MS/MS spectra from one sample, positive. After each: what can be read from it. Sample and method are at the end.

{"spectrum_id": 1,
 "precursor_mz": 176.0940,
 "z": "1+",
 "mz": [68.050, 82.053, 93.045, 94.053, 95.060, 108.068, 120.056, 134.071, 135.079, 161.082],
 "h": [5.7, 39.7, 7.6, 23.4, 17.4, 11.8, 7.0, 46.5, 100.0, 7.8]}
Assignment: Ion formula C8H10N5+; adduct and structure open. Confidence 0.99. tR 472 s.
Annotated peaks: 135.079 C7H9N3+•; 134.071 C7H8N3+; 120.056 C6H6N3+; 108.068 C6H8N2+•; 95.060 C5H7N2+; 94.053 C5H6N2+•; 93.045 C5H5N2+; 68.050 C4H6N+

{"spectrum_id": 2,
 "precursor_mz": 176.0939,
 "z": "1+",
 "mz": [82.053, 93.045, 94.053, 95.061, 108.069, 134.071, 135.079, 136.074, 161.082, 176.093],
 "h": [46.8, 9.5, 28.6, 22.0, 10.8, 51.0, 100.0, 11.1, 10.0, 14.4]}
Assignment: Ion formula C8H10N5+; adduct and structure open. Confidence 0.99. tR 442 s.
Annotated peaks: 176.093 C8H10N5+ (precursor); 135.079 C7H9N3+•; 134.071 C7H8N3+; 108.069 C6H8N2+•; 95.061 C5H7N2+; 94.053 C5H6N2+•; 93.045 C5H5N2+

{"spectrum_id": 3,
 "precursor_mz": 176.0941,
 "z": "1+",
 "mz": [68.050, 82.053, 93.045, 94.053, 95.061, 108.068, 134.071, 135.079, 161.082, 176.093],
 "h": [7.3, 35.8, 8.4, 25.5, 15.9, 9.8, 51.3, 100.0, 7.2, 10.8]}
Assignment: Ion formula C8H10N5+; adduct and structure open. Confidence 0.99. tR 482 s.
Annotated peaks: 176.093 C8H10N5+ (precursor); 135.079 C7H9N3+•; 134.071 C7H8N3+; 95.061 C5H7N2+; 94.053 C5H6N2+•; 93.045 C5H5N2+; 68.050 C4H6N+

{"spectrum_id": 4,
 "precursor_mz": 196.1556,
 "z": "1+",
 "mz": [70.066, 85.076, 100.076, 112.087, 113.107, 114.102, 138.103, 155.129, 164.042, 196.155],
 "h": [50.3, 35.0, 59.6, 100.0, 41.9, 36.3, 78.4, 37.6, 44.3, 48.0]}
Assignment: Ion formula C9H18N5+; adduct and structure open. Confidence 0.99. tR 423 s.
Annotated peaks: 196.155 C9H18N5+ (precursor); 155.129 C7H15N4+; 138.103 C7H12N3+; 114.102 C5H12N3+; 113.107 C6H13N2+; 112.087 C5H10N3+; 85.076 C4H9N2+; 70.066 C4H8N+

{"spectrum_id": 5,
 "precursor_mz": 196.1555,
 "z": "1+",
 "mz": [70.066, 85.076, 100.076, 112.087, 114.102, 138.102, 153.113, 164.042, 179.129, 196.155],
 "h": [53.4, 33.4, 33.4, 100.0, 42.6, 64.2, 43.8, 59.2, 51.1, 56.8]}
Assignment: Ion formula C9H18N5+; adduct and structure open. Confidence 0.99. tR 431 s.
Annotated peaks: 196.155 C9H18N5+ (precursor); 179.129 C9H15N4+; 153.113 C7H13N4+; 138.102 C7H12N3+; 114.102 C5H12N3+; 112.087 C5H10N3+; 85.076 C4H9N2+; 70.066 C4H8N+

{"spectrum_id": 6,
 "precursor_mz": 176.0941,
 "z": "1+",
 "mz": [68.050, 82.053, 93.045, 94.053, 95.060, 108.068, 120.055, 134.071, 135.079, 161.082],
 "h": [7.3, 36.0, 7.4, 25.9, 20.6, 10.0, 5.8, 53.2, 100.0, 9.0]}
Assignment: Ion formula C8H10N5+; adduct and structure open. Confidence 0.99. tR 480 s.
Annotated peaks: 135.079 C7H9N3+•; 134.071 C7H8N3+; 120.055 C6H6N3+; 95.060 C5H7N2+; 94.053 C5H6N2+•; 93.045 C5H5N2+; 68.050 C4H6N+

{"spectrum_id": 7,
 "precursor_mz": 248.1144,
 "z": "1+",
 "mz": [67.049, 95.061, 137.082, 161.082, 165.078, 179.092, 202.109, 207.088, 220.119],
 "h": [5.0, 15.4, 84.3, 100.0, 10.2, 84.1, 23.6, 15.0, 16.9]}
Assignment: Best ion formula, uncertain: C11H14N5O2+. Confidence 0.61. tR 471 s.
Annotated peaks: 220.119 C10H14N5O+; 207.088 C9H11N4O2+; 202.109 C10H12N5+; 179.092 C8H11N4O+; 165.078 C7H9N4O+; 161.082 C8H9N4+; 137.082 C6H9N4+; 95.061 C5H7N2+

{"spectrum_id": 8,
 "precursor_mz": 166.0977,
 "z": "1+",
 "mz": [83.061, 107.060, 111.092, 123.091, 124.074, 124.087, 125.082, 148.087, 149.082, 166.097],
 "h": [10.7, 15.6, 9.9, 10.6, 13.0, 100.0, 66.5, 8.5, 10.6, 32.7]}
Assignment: Likely formula C8H11N3O ([M+H]+, ion C8H12N3O+). Confidence 0.97. tR 435 s.
Annotated peaks: 166.097 C8H12N3O+ (precursor); 148.087 C8H10N3+; 124.087 C6H10N3+; 123.091 C7H11N2+; 111.092 C6H11N2+; 107.060 C6H7N2+; 83.061 C4H7N2+
Structure candidates for C8H11N3O [M+H]+, most likely first: N-(4,6-dimethylpyrimidin-2-yl)acetamide, CC(=O)Nc1nc(C)cc(C)n1, p=0.21; none of these, p=0.79

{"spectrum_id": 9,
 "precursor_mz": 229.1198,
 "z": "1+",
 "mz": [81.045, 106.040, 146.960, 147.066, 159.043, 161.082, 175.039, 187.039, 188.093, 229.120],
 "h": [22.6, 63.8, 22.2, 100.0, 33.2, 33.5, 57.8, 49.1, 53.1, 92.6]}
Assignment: Ion formula C11H13N6+; adduct and structure open. Confidence 0.98. tR 481 s.
Annotated peaks: 229.120 C11H13N6+ (precursor); 188.093 C9H10N5+; 161.082 C8H9N4+; 147.066 C7H7N4+; 106.040 C5H4N3+; 81.045 C4H5N2+

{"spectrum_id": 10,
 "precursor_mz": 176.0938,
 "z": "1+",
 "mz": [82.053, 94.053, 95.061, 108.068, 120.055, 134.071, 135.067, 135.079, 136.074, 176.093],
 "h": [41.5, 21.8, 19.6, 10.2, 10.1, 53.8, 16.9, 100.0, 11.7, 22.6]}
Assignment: Ion formula C8H10N5+; adduct and structure open. Confidence 0.99. tR 433 s.
Annotated peaks: 176.093 C8H10N5+ (precursor); 135.079 C7H9N3+•; 135.067 C6H7N4+; 134.071 C7H8N3+; 120.055 C6H6N3+; 108.068 C6H8N2+•; 95.061 C5H7N2+; 94.053 C5H6N2+•

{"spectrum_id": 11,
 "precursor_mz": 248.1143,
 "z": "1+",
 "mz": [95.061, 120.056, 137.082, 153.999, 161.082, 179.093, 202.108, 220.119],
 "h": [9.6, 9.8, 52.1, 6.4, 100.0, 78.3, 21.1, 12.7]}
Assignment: Best ion formula, uncertain: C11H14N5O2+. Confidence 0.61. tR 451 s.
Annotated peaks: 220.119 C10H14N5O+; 202.108 C10H12N5+; 179.093 C8H11N4O+; 161.082 C8H9N4+; 137.082 C6H9N4+; 120.056 C6H6N3+; 95.061 C5H7N2+

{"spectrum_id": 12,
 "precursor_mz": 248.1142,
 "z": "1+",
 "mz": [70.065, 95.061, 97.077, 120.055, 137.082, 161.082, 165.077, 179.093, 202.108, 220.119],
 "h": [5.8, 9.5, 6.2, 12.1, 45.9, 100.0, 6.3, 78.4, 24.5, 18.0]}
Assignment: Best ion formula, uncertain: C11H14N5O2+. Confidence 0.61. tR 457 s.
Annotated peaks: 220.119 C10H14N5O+; 202.108 C10H12N5+; 179.093 C8H11N4O+; 165.077 C7H9N4O+; 161.082 C8H9N4+; 137.082 C6H9N4+; 120.055 C6H6N3+; 97.077 C5H9N2+; 95.061 C5H7N2+; 70.065 C4H8N+

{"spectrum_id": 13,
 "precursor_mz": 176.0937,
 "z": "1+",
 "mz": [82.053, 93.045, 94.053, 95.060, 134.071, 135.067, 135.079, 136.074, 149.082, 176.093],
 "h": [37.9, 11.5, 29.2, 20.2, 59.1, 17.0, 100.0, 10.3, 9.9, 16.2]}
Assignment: Ion formula C8H10N5+; adduct and structure open. Confidence 0.99. tR 430 s.
Annotated peaks: 176.093 C8H10N5+ (precursor); 149.082 C7H9N4+; 135.079 C7H9N3+•; 135.067 C6H7N4+; 134.071 C7H8N3+; 95.060 C5H7N2+; 94.053 C5H6N2+•; 93.045 C5H5N2+

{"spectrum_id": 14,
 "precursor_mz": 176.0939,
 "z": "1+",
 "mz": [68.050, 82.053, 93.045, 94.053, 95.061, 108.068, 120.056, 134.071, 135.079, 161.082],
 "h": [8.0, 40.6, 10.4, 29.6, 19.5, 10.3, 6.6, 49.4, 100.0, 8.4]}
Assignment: Ion formula C8H10N5+; adduct and structure open. Confidence 0.99. tR 464 s.
Annotated peaks: 135.079 C7H9N3+•; 134.071 C7H8N3+; 120.056 C6H6N3+; 108.068 C6H8N2+•; 95.061 C5H7N2+; 94.053 C5H6N2+•; 93.045 C5H5N2+; 68.050 C4H6N+

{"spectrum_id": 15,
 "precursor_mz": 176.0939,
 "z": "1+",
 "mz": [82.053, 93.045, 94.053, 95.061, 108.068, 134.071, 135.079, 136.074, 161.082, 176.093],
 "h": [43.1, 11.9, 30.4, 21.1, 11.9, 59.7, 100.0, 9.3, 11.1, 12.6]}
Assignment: Ion formula C8H10N5+; adduct and structure open. Confidence 0.99. tR 448 s.
Annotated peaks: 176.093 C8H10N5+ (precursor); 135.079 C7H9N3+•; 134.071 C7H8N3+; 108.068 C6H8N2+•; 95.061 C5H7N2+; 94.053 C5H6N2+•; 93.045 C5H5N2+

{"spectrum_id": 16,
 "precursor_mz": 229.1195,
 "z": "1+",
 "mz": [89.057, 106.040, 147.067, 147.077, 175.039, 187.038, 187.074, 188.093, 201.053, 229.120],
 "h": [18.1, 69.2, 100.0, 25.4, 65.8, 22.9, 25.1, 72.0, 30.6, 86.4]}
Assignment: Ion formula C11H13N6+; adduct and structure open. Confidence 0.98. tR 466 s.
Annotated peaks: 229.120 C11H13N6+ (precursor); 188.093 C9H10N5+; 147.067 C7H7N4+; 106.040 C5H4N3+

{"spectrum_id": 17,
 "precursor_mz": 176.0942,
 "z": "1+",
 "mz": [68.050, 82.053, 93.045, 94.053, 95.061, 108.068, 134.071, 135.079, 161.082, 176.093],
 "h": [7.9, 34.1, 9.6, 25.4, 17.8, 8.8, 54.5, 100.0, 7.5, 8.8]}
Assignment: Ion formula C8H10N5+; adduct and structure open. Confidence 0.99. tR 467 s.
Annotated peaks: 176.093 C8H10N5+ (precursor); 135.079 C7H9N3+•; 134.071 C7H8N3+; 95.061 C5H7N2+; 94.053 C5H6N2+•; 93.045 C5H5N2+; 68.050 C4H6N+

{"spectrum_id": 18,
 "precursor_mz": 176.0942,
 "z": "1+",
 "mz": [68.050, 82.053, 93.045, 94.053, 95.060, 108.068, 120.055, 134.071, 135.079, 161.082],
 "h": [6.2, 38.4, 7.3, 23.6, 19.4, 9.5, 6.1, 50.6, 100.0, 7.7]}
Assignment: Ion formula C8H10N5+; adduct and structure open. Confidence 0.99. tR 491 s.
Annotated peaks: 135.079 C7H9N3+•; 134.071 C7H8N3+; 120.055 C6H6N3+; 95.060 C5H7N2+; 94.053 C5H6N2+•; 93.045 C5H5N2+; 68.050 C4H6N+

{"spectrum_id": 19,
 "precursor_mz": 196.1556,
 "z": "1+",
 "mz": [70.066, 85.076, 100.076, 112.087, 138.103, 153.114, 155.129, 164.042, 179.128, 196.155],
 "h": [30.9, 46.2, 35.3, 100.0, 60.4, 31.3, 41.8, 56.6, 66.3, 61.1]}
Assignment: Ion formula C9H18N5+; adduct and structure open. Confidence 0.99. tR 428 s.
Annotated peaks: 196.155 C9H18N5+ (precursor); 179.128 C9H15N4+; 155.129 C7H15N4+; 153.114 C7H13N4+; 138.103 C7H12N3+; 112.087 C5H10N3+; 85.076 C4H9N2+; 70.066 C4H8N+

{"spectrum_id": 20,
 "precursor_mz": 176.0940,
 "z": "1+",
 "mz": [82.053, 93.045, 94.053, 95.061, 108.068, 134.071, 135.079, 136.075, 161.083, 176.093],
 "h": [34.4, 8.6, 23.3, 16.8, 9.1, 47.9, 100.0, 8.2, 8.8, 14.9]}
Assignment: Ion formula C8H10N5+; adduct and structure open. Confidence 0.99. tR 445 s.
Annotated peaks: 176.093 C8H10N5+ (precursor); 135.079 C7H9N3+•; 134.071 C7H8N3+; 95.061 C5H7N2+; 94.053 C5H6N2+•; 93.045 C5H5N2+

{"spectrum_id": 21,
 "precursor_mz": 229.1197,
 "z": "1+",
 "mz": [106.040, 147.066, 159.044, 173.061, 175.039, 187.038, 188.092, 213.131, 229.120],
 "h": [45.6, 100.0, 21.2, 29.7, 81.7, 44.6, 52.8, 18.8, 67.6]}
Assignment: Ion formula C11H13N6+; adduct and structure open. Confidence 0.98. tR 490 s.
Annotated peaks: 229.120 C11H13N6+ (precursor); 188.092 C9H10N5+; 147.066 C7H7N4+; 106.040 C5H4N3+

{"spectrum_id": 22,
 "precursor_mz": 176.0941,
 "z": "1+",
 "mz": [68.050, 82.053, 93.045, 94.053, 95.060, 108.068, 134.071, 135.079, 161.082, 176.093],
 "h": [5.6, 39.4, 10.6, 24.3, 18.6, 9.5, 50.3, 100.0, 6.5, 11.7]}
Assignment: Ion formula C8H10N5+; adduct and structure open. Confidence 0.99. tR 453 s.
Annotated peaks: 176.093 C8H10N5+ (precursor); 135.079 C7H9N3+•; 134.071 C7H8N3+; 95.060 C5H7N2+; 94.053 C5H6N2+•; 93.045 C5H5N2+; 68.050 C4H6N+

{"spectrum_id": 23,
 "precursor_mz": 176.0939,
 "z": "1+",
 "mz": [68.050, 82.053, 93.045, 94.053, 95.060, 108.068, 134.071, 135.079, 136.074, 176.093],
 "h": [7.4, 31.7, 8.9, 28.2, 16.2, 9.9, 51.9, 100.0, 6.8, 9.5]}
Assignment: Ion formula C8H10N5+; adduct and structure open. Confidence 0.99. tR 477 s.
Annotated peaks: 176.093 C8H10N5+ (precursor); 135.079 C7H9N3+•; 134.071 C7H8N3+; 95.060 C5H7N2+; 94.053 C5H6N2+•; 93.045 C5H5N2+; 68.050 C4H6N+

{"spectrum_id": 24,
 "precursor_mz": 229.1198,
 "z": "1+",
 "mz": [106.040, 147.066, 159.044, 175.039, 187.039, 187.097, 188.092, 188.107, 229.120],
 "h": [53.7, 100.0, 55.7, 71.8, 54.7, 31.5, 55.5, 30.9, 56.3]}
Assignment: Ion formula C11H13N6+; adduct and structure open. Confidence 0.98. tR 470 s.
Annotated peaks: 229.120 C11H13N6+ (precursor); 188.092 C9H10N5+; 187.097 C10H11N4+; 147.066 C7H7N4+; 106.040 C5H4N3+

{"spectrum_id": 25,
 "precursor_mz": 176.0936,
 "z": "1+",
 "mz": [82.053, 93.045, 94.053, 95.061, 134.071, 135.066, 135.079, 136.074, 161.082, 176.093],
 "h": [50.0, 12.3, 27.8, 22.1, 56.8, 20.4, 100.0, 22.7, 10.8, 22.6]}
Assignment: Ion formula C8H10N5+; adduct and structure open. Confidence 0.99. tR 425 s.
Annotated peaks: 176.093 C8H10N5+ (precursor); 136.074 C6H8N4+•; 135.079 C7H9N3+•; 135.066 C6H7N4+; 134.071 C7H8N3+; 95.061 C5H7N2+; 94.053 C5H6N2+•; 93.045 C5H5N2+

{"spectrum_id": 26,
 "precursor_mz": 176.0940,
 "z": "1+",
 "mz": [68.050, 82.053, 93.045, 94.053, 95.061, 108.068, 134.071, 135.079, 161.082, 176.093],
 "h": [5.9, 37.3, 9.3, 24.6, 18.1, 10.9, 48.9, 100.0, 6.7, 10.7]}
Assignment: Ion formula C8H10N5+; adduct and structure open. Confidence 0.99. tR 475 s.
Annotated peaks: 176.093 C8H10N5+ (precursor); 135.079 C7H9N3+•; 134.071 C7H8N3+; 108.068 C6H8N2+•; 95.061 C5H7N2+; 94.053 C5H6N2+•; 93.045 C5H5N2+; 68.050 C4H6N+

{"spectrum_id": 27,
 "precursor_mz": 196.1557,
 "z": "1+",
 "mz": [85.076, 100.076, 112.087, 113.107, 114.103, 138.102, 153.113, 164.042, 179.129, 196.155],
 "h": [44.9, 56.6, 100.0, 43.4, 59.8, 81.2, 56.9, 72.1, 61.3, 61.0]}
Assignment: Ion formula C9H18N5+; adduct and structure open. Confidence 0.99. tR 426 s.
Annotated peaks: 196.155 C9H18N5+ (precursor); 179.129 C9H15N4+; 153.113 C7H13N4+; 138.102 C7H12N3+; 114.103 C5H12N3+; 113.107 C6H13N2+; 112.087 C5H10N3+; 85.076 C4H9N2+

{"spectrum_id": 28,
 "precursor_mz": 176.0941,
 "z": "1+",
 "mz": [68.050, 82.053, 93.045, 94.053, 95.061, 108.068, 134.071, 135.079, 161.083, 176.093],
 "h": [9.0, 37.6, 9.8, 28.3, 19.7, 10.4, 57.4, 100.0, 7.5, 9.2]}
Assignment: Ion formula C8H10N5+; adduct and structure open. Confidence 0.99. tR 470 s.
Annotated peaks: 176.093 C8H10N5+ (precursor); 135.079 C7H9N3+•; 134.071 C7H8N3+; 108.068 C6H8N2+•; 95.061 C5H7N2+; 94.053 C5H6N2+•; 93.045 C5H5N2+; 68.050 C4H6N+

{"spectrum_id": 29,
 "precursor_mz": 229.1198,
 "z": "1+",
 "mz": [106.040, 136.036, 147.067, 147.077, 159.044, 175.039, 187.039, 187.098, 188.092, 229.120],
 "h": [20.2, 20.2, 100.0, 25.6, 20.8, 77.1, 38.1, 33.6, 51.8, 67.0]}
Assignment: Ion formula C11H13N6+; adduct and structure open. Confidence 0.98. tR 458 s.
Annotated peaks: 229.120 C11H13N6+ (precursor); 188.092 C9H10N5+; 187.098 C10H11N4+; 147.067 C7H7N4+; 106.040 C5H4N3+

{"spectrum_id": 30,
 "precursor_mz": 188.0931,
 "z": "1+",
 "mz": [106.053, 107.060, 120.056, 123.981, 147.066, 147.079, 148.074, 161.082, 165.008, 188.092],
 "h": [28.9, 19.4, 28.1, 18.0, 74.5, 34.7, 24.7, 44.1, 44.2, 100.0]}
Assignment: Ion formula C9H10N5+; adduct and structure open. Confidence 0.98. tR 467 s.
Annotated peaks: 188.092 C9H10N5+ (precursor); 161.082 C8H9N4+; 148.074 C7H8N4+•; 147.079 C8H9N3+•; 147.066 C7H7N4+; 120.056 C6H6N3+; 107.060 C6H7N2+; 106.053 C6H6N2+•

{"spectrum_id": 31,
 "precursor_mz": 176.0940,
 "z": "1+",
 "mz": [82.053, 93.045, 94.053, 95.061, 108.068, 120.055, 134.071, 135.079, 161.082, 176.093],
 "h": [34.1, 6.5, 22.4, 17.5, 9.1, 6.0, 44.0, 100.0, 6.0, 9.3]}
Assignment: Ion formula C8H10N5+; adduct and structure open. Confidence 0.99. tR 458 s.
Annotated peaks: 176.093 C8H10N5+ (precursor); 135.079 C7H9N3+•; 134.071 C7H8N3+; 120.055 C6H6N3+; 95.061 C5H7N2+; 94.053 C5H6N2+•; 93.045 C5H5N2+

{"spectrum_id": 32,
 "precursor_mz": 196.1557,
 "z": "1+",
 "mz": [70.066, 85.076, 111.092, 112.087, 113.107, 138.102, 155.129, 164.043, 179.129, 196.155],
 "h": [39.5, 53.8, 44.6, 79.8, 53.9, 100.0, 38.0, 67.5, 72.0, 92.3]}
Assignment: Ion formula C9H18N5+; adduct and structure open. Confidence 0.99. tR 433 s.
Annotated peaks: 196.155 C9H18N5+ (precursor); 179.129 C9H15N4+; 155.129 C7H15N4+; 138.102 C7H12N3+; 113.107 C6H13N2+; 112.087 C5H10N3+; 111.092 C6H11N2+; 85.076 C4H9N2+; 70.066 C4H8N+

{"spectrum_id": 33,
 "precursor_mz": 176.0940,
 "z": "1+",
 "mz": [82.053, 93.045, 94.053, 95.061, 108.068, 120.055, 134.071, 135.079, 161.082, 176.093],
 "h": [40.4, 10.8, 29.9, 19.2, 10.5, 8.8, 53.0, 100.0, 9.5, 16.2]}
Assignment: Ion formula C8H10N5+; adduct and structure open. Confidence 0.99. tR 451 s.
Annotated peaks: 176.093 C8H10N5+ (precursor); 135.079 C7H9N3+•; 134.071 C7H8N3+; 120.055 C6H6N3+; 108.068 C6H8N2+•; 95.061 C5H7N2+; 94.053 C5H6N2+•; 93.045 C5H5N2+

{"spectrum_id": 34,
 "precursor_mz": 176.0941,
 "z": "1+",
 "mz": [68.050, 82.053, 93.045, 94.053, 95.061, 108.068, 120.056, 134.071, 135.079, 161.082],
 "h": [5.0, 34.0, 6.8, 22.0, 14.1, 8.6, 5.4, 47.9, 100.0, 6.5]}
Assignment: Ion formula C8H10N5+; adduct and structure open. Confidence 0.99. tR 485 s.
Annotated peaks: 135.079 C7H9N3+•; 134.071 C7H8N3+; 120.056 C6H6N3+; 95.061 C5H7N2+; 94.053 C5H6N2+•; 93.045 C5H5N2+; 68.050 C4H6N+

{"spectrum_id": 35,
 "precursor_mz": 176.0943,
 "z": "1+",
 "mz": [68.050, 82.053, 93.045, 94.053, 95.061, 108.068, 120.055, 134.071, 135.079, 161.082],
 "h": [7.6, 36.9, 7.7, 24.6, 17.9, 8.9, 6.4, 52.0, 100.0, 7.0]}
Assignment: Ion formula C8H10N5+; adduct and structure open. Confidence 0.99. tR 488 s.
Annotated peaks: 135.079 C7H9N3+•; 134.071 C7H8N3+; 120.055 C6H6N3+; 95.061 C5H7N2+; 94.053 C5H6N2+•; 93.045 C5H5N2+; 68.050 C4H6N+

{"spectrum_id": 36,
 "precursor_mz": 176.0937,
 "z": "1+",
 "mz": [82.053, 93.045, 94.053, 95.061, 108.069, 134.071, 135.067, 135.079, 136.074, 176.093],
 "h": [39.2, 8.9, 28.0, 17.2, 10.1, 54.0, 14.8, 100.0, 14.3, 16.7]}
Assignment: Ion formula C8H10N5+; adduct and structure open. Confidence 0.99. tR 436 s.
Annotated peaks: 176.093 C8H10N5+ (precursor); 135.079 C7H9N3+•; 135.067 C6H7N4+; 134.071 C7H8N3+; 108.069 C6H8N2+•; 95.061 C5H7N2+; 94.053 C5H6N2+•; 93.045 C5H5N2+

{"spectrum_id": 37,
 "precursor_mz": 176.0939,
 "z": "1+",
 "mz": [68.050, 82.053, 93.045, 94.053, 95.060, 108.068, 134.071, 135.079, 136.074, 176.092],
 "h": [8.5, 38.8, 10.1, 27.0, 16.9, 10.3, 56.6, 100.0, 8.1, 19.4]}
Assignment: Ion formula C8H10N5+; adduct and structure open. Confidence 0.99. tR 439 s.
Annotated peaks: 176.092 C8H10N5+ (precursor); 135.079 C7H9N3+•; 134.071 C7H8N3+; 108.068 C6H8N2+•; 95.060 C5H7N2+; 94.053 C5H6N2+•; 93.045 C5H5N2+; 68.050 C4H6N+

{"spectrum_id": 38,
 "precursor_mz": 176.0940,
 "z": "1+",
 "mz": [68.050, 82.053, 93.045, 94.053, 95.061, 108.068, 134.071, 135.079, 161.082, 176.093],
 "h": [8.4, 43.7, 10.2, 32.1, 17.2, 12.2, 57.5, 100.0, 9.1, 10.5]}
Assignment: Ion formula C8H10N5+; adduct and structure open. Confidence 0.99. tR 461 s.
Annotated peaks: 176.093 C8H10N5+ (precursor); 135.079 C7H9N3+•; 134.071 C7H8N3+; 108.068 C6H8N2+•; 95.061 C5H7N2+; 94.053 C5H6N2+•; 93.045 C5H5N2+; 68.050 C4H6N+

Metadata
Mass spectrometer: LTQ Orbitrap
Preparation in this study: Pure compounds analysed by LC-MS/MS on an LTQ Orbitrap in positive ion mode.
Run type: standard
Method: LTQ Orbitrap, positive mode
Material: pure plant-isolated natural compound
Dataset: MSMS-Chooser-[PF078-Stds-01]
Keywords: Natural produtcs, Plant isolated compounds, Pure compounds
MassIVE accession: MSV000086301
